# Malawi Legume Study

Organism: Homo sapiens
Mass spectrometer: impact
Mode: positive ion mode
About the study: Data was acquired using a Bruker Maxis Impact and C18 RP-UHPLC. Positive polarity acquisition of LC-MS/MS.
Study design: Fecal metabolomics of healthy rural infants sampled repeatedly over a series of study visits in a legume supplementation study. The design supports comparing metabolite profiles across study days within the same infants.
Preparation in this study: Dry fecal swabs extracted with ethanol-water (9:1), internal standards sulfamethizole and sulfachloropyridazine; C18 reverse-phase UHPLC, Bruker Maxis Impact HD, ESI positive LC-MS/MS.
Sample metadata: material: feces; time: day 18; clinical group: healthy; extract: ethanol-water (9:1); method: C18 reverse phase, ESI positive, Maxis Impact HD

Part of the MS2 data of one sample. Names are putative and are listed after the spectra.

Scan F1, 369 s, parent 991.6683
# DOMINANT (50-100%)
184.0726 [C5H15NO4P+] 496.3380
# MAJOR (20-50%)
991.6716 [precursor]
# MINOR (5-20%)
104.1051 478.3254 497.3387
# TRACE (0-5%)
313.2793 459.2542 498.3462 518.3172
Scan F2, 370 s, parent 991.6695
# DOMINANT (50-100%)
184.0722 [C5H15NO4P+] 496.3364 991.6711 [precursor]
# MAJOR (20-50%)
497.3403
# MINOR (5-20%)
104.1063 [C5H14NO+] 185.0773 459.2495 478.3216 496.2359 518.3166
# TRACE (0-5%)
314.2791 479.3307 496.2775 498.3527 501.3630
Scan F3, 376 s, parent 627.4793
# DOMINANT (50-100%)
325.2338 [C17H34NaO4+]
# MINOR (5-20%)
322.2260 322.7276 326.2364 473.3484
# TRACE (0-5%)
217.1270 473.8493
Scan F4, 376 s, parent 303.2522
# DOMINANT (50-100%)
211.2049 [C14H27O+] 285.2408 [C17H33O3+]
# MAJOR (20-50%)
85.1005 [C6H13+] 95.0843 [C7H11+]
# MINOR (5-20%)
75.0447 [C3H7O2+] 81.0687 [C6H9+] 83.0850 [C6H11+] 97.0998 99.1149 109.0997 111.1155 123.1150 193.1920 211.1696 212.2079 229.2135 247.2264 [C14H31O3+] 286.2454
# TRACE (0-5%)
113.1312 127.1474
Scan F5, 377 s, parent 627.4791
# DOMINANT (50-100%)
325.2343 [C17H34NaO4+]
# MINOR (5-20%)
322.2269 322.7282 326.2368 473.3490 [C26H49O7+]
# TRACE (0-5%)
217.1271 473.8479
Scan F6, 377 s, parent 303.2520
# DOMINANT (50-100%)
211.2040 285.2407 [C17H33O3+]
# MAJOR (20-50%)
286.2466
# MINOR (5-20%)
81.0699 [C6H9+] 83.0845 [C6H11+] 85.1011 [C6H13+] 95.0847 [C7H11+] 97.1013 [C7H13+] 109.1011 [C8H13+] 111.1161 [C8H15+] 123.1162 [C9H15+] 212.2077 229.2144
# TRACE (0-5%)
99.1161 [C7H15+] 113.1306 137.1303 151.1477 193.1932 247.2272 [C14H31O3+]
Scan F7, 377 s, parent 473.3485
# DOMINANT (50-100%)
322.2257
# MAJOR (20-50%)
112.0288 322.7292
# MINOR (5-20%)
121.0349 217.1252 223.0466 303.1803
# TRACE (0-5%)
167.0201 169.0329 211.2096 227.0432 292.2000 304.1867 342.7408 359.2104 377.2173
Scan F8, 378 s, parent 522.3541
# DOMINANT (50-100%)
184.0733 [C5H15NO4P+] 522.3558 [precursor]
# MAJOR (20-50%)
104.1077 [C5H14NO+]
# MINOR (5-20%)
86.0963 [C5H12N+] 125.0008 [C2H6O4P+] 166.0641 185.0777 339.2901 [C21H39O3+] 372.2414 445.2569 460.2520 461.2453 468.2301 519.3227 520.3373
# TRACE (0-5%)
88.0341 143.0107 [C2H8O5P+] 209.0627 246.9849 257.0613 283.1083 313.2727 [C19H37O3+] 341.2839 [C24H37O+] 341.3091 375.2525 [C23H35O4+] 432.9814 469.0075 504.3378
Scan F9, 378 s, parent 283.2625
# DOMINANT (50-100%)
247.2404 [C18H31+] 265.2516 [C18H33O+]
# MAJOR (20-50%)
85.1005 [C6H13+] 97.1002 [C7H13+] 135.1162 [C10H15+] 139.1120 [C9H15O+] 149.1321 [C11H17+] 153.1251 163.1467 181.1592 [C12H21O+] 195.1741 [C13H23O+] 209.1883 266.2549
# MINOR (5-20%)
83.0839 95.0848 [C7H11+] 109.1017 [C8H13+] 111.0786 111.1158 [C8H15+] 115.0751 [C6H11O2+] 121.0996 129.0901 [C7H13O2+] 151.1490 [C11H19+] 167.1408 171.1374 [C10H19O2+] 177.1604 191.1770 213.1860 [C13H25O2+] 283.2610 [precursor]
Scan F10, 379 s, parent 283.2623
# DOMINANT (50-100%)
247.2411 [C18H31+] 265.2518 [C18H33O+]
# MAJOR (20-50%)
83.0850 [C6H11+] 85.1007 [C6H13+] 95.0835 97.0634 97.1011 [C7H13+] 109.1007 [C8H13+] 111.0805 [C7H11O+] 121.1012 [C9H13+] 125.0956 [C8H13O+] 135.1154 139.1111 [C9H15O+] 149.1322 [C11H17+] 153.1266 [C10H17O+] 163.1476 167.1422 [C11H19O+] 177.1629 195.1729 [C13H23O+] 283.2621 [precursor]
# MINOR (5-20%)
107.0852 [C8H11+] 129.0889 143.1063 [C8H15O2+] 157.1224 [C9H17O2+] 181.1577 [C12H21O+] 213.1835 [C13H25O2+] 248.2422 266.2533
Scan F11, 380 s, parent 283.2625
# DOMINANT (50-100%)
247.2416 [C18H31+] 265.2511 [C18H33O+]
# MAJOR (20-50%)
81.0693 [C6H9+] 83.0858 [C6H11+] 85.1004 [C6H13+] 97.1008 [C7H13+] 107.0852 [C8H11+] 109.1008 [C8H13+] 111.0801 [C7H11O+] 121.0999 125.0963 [C8H13O+] 135.1168 [C10H15+] 139.1101 149.1310 153.1263 [C10H17O+] 163.1473 167.1407 177.1622 181.1574 [C12H21O+] 191.1796 195.1730 [C13H23O+] 209.1892 [C14H25O+] 266.2560 283.2599 [precursor]
# MINOR (5-20%)
97.0640 [C6H9O+] 115.0751 [C6H11O2+] 143.1063 [C8H15O2+] 171.1366
Scan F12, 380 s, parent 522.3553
# DOMINANT (50-100%)
184.0724 [C5H15NO4P+] 522.3547 [precursor]
# MAJOR (20-50%)
104.1067 [C5H14NO+] 124.9985
# MINOR (5-20%)
339.2873 [C21H39O3+] 504.3495 519.3303
# TRACE (0-5%)
86.0930 87.0863 105.1079 109.1042 127.1551 155.0132 185.0804 [C9H13O4+] 291.1707 303.1668 341.3055 [C21H41O3+] 372.2284 375.2396 413.2148 421.2715 504.3037 505.3537
Scan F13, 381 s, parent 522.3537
# DOMINANT (50-100%)
184.0724 [C5H15NO4P+] 522.3549 [precursor]
# MINOR (5-20%)
104.1072 [C5H14NO+] 124.9990 [C2H6O4P+] 519.3329
# TRACE (0-5%)
86.0961 105.1114 185.0774 258.1116 339.2932 341.3017 460.2549 504.3445 [C26H51NO6P+] 505.3452 520.3334
Scan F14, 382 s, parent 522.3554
# DOMINANT (50-100%)
522.3548 [precursor]
# MAJOR (20-50%)
184.0726 [C5H15NO4P+]
# MINOR (5-20%)
104.1071 [C5H14NO+] 124.9991 [C2H6O4P+] 339.2859
# TRACE (0-5%)
185.0764 460.2482 461.2519 504.3508 519.3334 520.3390
Scan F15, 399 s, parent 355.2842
# DOMINANT (50-100%)
263.2375 [C18H31O+]
# MAJOR (20-50%)
95.0854 [C7H11+] 245.2260 [C18H29+] 337.2745 [C21H37O3+] 355.2829 [precursor]
# MINOR (5-20%)
81.0698 [C6H9+] 97.1013 [C7H13+] 109.1019 [C8H13+] 121.1002 [C9H13+] 123.1163 [C9H15+] 133.1007 [C10H13+] 135.1169 [C10H15+] 137.1331 [C10H17+] 147.1160 [C11H15+] 149.1326 [C11H17+] 151.1476 [C11H19+] 161.1301 163.1496 165.1642 [C12H21+] 179.1801 [C13H23+] 246.2293 264.2408 338.2779
# TRACE (0-5%)
119.0881 141.1261 155.1448 175.1452 265.2480
Scan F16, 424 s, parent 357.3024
# DOMINANT (50-100%)
265.2542 [C18H33O+] 339.2922 [C21H39O3+]
# MAJOR (20-50%)
83.0859 [C6H11+] 135.1187 247.2434 [C18H31+]
# MINOR (5-20%)
79.0552 [C6H7+] 81.0708 [C6H9+] 93.0700 [C7H9+] 95.0866 [C7H11+] 97.0647 [C6H9O+] 97.1014 [C7H13+] 107.0857 [C8H11+] 110.1023 111.1164 [C8H15+] 121.1022 [C9H13+] 125.0934 137.1344 153.1626 163.1512 165.1684 177.1626 [C13H21+] 248.2469 266.2560 283.2667 321.2875 340.2924 355.2847 357.3069
Scan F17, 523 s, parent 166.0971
# DOMINANT (50-100%)
124.0872 [C6H10N3+] 166.0969 [precursor]
# MINOR (5-20%)
84.0422 125.0690 148.0863 [C8H10N3+]
# TRACE (0-5%)
107.0578 125.0852 126.0780 149.0706
Scan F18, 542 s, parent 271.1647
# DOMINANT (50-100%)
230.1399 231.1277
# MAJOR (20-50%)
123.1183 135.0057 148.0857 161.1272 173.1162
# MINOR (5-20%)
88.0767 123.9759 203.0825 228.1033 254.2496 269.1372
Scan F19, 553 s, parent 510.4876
# DOMINANT (50-100%)
236.2363 [C16H30N+] 264.2680 [C18H34N+] 492.4767 [C32H62NO2+]
# MAJOR (20-50%)
493.4838
# MINOR (5-20%)
237.2388 252.2582 254.2493 [C16H32NO+] 265.2761 282.2773 [C18H36NO+] 462.4647 [C31H60NO+] 474.4650 [C32H60NO+] 475.4653 494.4834 507.3919 508.4085
# TRACE (0-5%)
161.9613 179.0633 205.0772 216.9123 247.2414 [C18H31+] 327.1732 339.1703 364.1572 365.1340 477.4694 507.2487 508.3543 508.5893
Scan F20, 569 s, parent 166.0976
# DOMINANT (50-100%)
124.0868 [C6H10N3+] 166.0964 [precursor]
# MINOR (5-20%)
125.0743 148.0870 [C8H10N3+]
# TRACE (0-5%)
84.0444 107.0547 109.0758
Scan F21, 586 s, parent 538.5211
# DOMINANT (50-100%)
264.2692 [C18H34N+] 520.5088 [C34H66NO2+]
# MAJOR (20-50%)
521.5112 535.4352
# MINOR (5-20%)
236.2407 252.2691 [C17H34N+] 265.2735 282.2808 [C18H36NO+] 502.4955 [C34H64NO+] 522.5162 536.4401
# TRACE (0-5%)
502.5419
Scan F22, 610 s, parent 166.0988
# DOMINANT (50-100%)
124.0863 [C6H10N3+] 166.0963 [precursor]
# MINOR (5-20%)
125.0863
# TRACE (0-5%)
83.0586 148.0875 [C8H10N3+]

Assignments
F1 (991.6683): Ion formula C48H101N2O14P2+; adduct and structure open. Likely class: Glycerophospholipids.
F2 (991.6695): Ion formula C48H101N2O14P2+; adduct and structure open. Likely class: Glycerophospholipids. (p = 0.98)
F3 (627.4793): Ion formula C34H68NaO8+; adduct and structure open. Likely class: Glycerolipids. (p = 0.99)
F4 (303.2522): C17H34O4, seen as [M+H]+: MG 14:0. The spectrum gives chain length, not branching or attachment site. Belongs to monoacylglycerol.
F5 (627.4791): Ion formula C34H68NaO8+; adduct and structure open. Likely class: Glycerolipids.
F6 (303.2520): MG 14:0, C17H34O4, [M+H]+ (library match). Belongs to monoacylglycerol.
F7 (473.3485): Unknown.
F8 (522.3541): Lipid: LPC 18:1 (C26H52NO7P, [M+H]+).
F9 (283.2625): Ion formula C18H35O2+; adduct and structure open.
F10 (283.2623): Ion formula C18H35O2+; adduct and structure open. (p = 1.00)
F11 (283.2625): Ion formula C18H35O2+; adduct and structure open.
F12 (522.3553): Ion formula C26H53NO7P+; adduct and structure open. Likely class: Glycerophospholipids. (p = 1.00)
F13 (522.3537): lysophosphatidylcholine; LPC 18:1; C26H52NO7P; [M+H]+.
F14 (522.3554): Level 3: LPC 18:1 | C26H52NO7P | [M+H]+.
F15 (355.2842): Lipid MG 18:2 (C21H38O4, [M+H]+), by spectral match. Belongs to monoacylglycerol.
F16 (357.3024): Tentative: MG 18:1 (C21H40O4, [M+H]+). (monoacylglycerol)
F17 (166.0971): Likely formula C8H11N3O ([M+H]+, ion C8H12N3O+). (p = 0.97)
F18 (271.1647): Not annotated.
F19 (510.4876): Level 3: Cer 32:1;O2 | C32H63NO3 | [M+H]+. Sum composition; the individual chains are not resolved.
F20 (166.0976): Likely formula C8H11N3O ([M+H]+, ion C8H12N3O+). Likely class: Organonitrogen compounds.
Possible structures for C8H11N3O [M+H]+ (probability): N-(4,6-dimethylpyrimidin-2-yl)acetamide, CC(=O)Nc1nc(C)cc(C)n1 (0.05) | N-(2,5-dimethylpyrimidin-4-yl)acetamide, CC(=O)Nc1nc(C)ncc1C (in silico) (0.05) | none of these (0.90)
F21 (538.5211): [M+H]+ of Cer 18:1;O2/16:0, C34H67NO3 (rule-based lipid annotation).
F22 (166.0988): Likely formula C8H11N3O ([M+H]+, ion C8H12N3O+). Likely class: Organonitrogen compounds. (p = 0.97).
Possible structures for C8H11N3O [M+H]+ (probability): N-(4,6-dimethylpyrimidin-2-yl)acetamide, CC(=O)Nc1nc(C)cc(C)n1 (0.05) | N-(2,5-dimethylpyrimidin-4-yl)acetamide, CC(=O)Nc1nc(C)ncc1C (in silico) (0.05) | none of these (0.90)
